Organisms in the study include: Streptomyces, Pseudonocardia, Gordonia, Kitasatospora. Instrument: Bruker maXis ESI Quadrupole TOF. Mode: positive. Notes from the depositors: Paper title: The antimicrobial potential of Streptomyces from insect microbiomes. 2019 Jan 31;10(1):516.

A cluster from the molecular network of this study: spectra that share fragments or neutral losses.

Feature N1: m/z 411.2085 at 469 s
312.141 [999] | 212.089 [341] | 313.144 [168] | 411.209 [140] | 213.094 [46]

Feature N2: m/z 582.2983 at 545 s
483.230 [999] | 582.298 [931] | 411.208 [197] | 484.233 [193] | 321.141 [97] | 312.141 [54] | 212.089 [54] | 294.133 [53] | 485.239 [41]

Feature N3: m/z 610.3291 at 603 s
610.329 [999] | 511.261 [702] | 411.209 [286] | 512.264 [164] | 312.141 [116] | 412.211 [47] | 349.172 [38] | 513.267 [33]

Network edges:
N3 vs N2: delta m/z 28.031, +C2H4
N2 vs N1: delta m/z 171.090, +C8H13NO3

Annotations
N2: C26H45N3O10, [M+Na]+: CC(O)C(=O)NC(C(=O)OC(C(=O)NC(C(=O)OC(C)C(=O)NC(C(=O)O)C(C)C)C(C)C)C(C)C)C(C)C or an isomer (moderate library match).
N3: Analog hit: a known compound | CC(O)C(=O)NC(C(=O)OC(C(=O)NC(C(=O)OC(C)C(=O)NC(C(=O)O)C(C)C)C(C)C)C(C)C)C(C)C | [M+Na]+ | delta +28.0313 | +C2H4. 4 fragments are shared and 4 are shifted. Likely C28H49N3O10, observed as [M+Na]+. The scaffold is a hypothesis.
N1: Fragments: 312.141 C13H23NNaO6+, 212.089 C8H15NNaO4+. C18H32N2NaO7+; most likely C18H32N2O7 as [M+Na]+. No structure assigned. (p = 0.97)
